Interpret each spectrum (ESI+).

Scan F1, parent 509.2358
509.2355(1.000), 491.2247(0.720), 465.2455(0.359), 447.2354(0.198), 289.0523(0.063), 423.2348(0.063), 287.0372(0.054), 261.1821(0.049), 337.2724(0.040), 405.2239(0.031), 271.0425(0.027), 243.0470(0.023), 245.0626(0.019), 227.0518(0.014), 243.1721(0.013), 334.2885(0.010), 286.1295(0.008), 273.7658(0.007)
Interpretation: Likely formula C24H38O10 ([M+Na]+, ion C24H38NaO10+). Retention 367 s.
Peaks:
261.1821: C15H26NaO2+
287.0372: C9H12NaO9+
289.0523: C9H14NaO9+
405.2239: C21H34NaO6+ (loss of C3H4O4)
423.2348: C21H36NaO7+ (loss of C3H2O3)
447.2354: C23H36NaO7+ (loss of CH2O3)
465.2455: C23H38NaO8+ (loss of CO2)
491.2247: C24H36NaO9+ (loss of H2O)
509.2355: C24H38NaO10+ (precursor)

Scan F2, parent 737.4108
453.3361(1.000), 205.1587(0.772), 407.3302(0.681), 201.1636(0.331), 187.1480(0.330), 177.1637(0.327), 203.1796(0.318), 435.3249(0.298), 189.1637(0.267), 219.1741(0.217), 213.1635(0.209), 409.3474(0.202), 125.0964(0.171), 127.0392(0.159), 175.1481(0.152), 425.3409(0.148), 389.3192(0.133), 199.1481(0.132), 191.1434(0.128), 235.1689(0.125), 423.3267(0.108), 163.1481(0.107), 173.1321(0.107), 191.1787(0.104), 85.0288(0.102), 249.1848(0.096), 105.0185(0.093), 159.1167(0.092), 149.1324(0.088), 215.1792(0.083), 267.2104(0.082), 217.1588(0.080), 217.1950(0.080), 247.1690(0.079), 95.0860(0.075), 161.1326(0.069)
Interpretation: Likely formula C39H60O13 ([M+H]+, ion C39H61O13+). Retention 366 s.
Peaks:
85.0288: C4H5O2+
95.0860: C7H11+
105.0185: C3H5O4+
125.0964: C8H13O+
127.0392: C6H7O3+
149.1324: C11H17+
159.1167: C12H15+
161.1326: C12H17+
163.1481: C12H19+
173.1321: C13H17+
175.1481: C13H19+
177.1637: C13H21+
187.1480: C14H19+
189.1637: C14H21+
191.1434: C13H19O+
191.1787: C14H23+
199.1481: C15H19+
201.1636: C15H21+
203.1796: C15H23+
205.1587: C14H21O+
213.1635: C16H21+
215.1792: C16H23+
217.1588: C15H21O+
217.1950: C16H25+
219.1741: C15H23O+
235.1689: C15H23O2+
247.1690: C16H23O2+
249.1848: C16H25O2+
267.2104: C20H27+
389.3192: C29H41+
407.3302: C29H43O+
409.3474: C29H45O+
423.3267: C29H43O2+
425.3409: C29H45O2+
435.3249: C30H43O2+
453.3361: C30H45O3+

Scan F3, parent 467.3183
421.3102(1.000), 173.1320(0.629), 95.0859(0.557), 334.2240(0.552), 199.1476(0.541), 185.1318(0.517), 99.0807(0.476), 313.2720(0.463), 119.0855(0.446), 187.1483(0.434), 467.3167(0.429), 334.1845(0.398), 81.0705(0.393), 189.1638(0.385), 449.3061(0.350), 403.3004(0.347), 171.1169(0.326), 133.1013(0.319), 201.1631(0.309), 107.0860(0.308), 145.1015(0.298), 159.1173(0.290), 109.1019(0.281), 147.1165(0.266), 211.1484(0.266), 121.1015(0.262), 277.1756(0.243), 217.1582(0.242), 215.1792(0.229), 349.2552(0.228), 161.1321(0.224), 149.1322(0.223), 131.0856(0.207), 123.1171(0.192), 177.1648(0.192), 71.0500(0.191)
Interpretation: The ion is C30H43O4+. Retention 325 s.
Peaks:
71.0500: C4H7O+
81.0705: C6H9+
95.0859: C7H11+
99.0807: C6H11O+
107.0860: C8H11+
109.1019: C8H13+
119.0855: C9H11+
121.1015: C9H13+
123.1171: C9H15+
131.0856: C10H11+
133.1013: C10H13+
145.1015: C11H13+
147.1165: C11H15+
149.1322: C11H17+
159.1173: C12H15+
161.1321: C12H17+
171.1169: C13H15+
173.1320: C13H17+
177.1648: C13H21+
185.1318: C14H17+
187.1483: C14H19+
189.1638: C14H21+
199.1476: C15H19+
201.1631: C15H21+
211.1484: C16H19+
215.1792: C16H23+
217.1582: C15H21O+
403.3004: C29H39O+ (loss of CH2O2 + H2O)
421.3102: C29H41O2+ (loss of CH2O2)
449.3061: C30H41O3+ (loss of H2O)
467.3167: C30H43O4+ (precursor)

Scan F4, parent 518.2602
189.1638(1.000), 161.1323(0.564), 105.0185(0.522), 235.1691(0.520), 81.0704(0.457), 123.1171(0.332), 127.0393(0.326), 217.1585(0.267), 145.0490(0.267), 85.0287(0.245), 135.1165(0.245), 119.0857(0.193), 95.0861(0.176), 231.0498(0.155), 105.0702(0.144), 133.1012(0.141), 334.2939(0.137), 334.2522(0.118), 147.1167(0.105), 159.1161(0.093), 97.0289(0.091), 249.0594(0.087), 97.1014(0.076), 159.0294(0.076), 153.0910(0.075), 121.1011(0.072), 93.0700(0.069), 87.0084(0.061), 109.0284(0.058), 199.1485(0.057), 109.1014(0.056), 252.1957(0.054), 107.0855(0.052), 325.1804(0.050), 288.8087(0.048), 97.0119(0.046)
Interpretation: Likely formula C24H36O11 ([M+NH4]+, ion C24H40NO11+). Retention 361 s.
Peaks:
81.0704: C6H9+
85.0287: C4H5O2+
87.0084: C3H3O3+
93.0700: C7H9+
95.0861: C7H11+
97.0289: C5H5O2+
97.1014: C7H13+
105.0185: C3H5O4+
105.0702: C8H9+
107.0855: C8H11+
109.0284: C6H5O2+
109.1014: C8H13+
119.0857: C9H11+
121.1011: C9H13+
123.1171: C9H15+
127.0393: C6H7O3+
133.1012: C10H13+
135.1165: C10H15+
145.0490: C6H9O4+
147.1167: C11H15+
153.0910: C9H13O2+
159.0294: C6H7O5+
159.1161: C12H15+
161.1323: C12H17+
189.1638: C14H21+
199.1485: C15H19+
217.1585: C15H21O+
231.0498: C9H11O7+
235.1691: C15H23O2+
252.1957: C15H26NO2+
325.1804: C21H25O3+ (loss of C3H15NO8)
334.2522: C21H34O3+•

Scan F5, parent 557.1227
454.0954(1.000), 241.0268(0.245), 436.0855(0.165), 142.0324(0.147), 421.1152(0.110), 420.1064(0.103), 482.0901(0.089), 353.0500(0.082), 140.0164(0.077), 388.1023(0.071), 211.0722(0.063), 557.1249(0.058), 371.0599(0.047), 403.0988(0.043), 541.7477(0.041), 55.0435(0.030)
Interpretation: Not annotated. Retention 359 s.

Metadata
Species: Symphytum officinale
Mass spectrometer: Orbitrap Fusion
Setting: botanical garden, adult live plants
Material: flower
Project: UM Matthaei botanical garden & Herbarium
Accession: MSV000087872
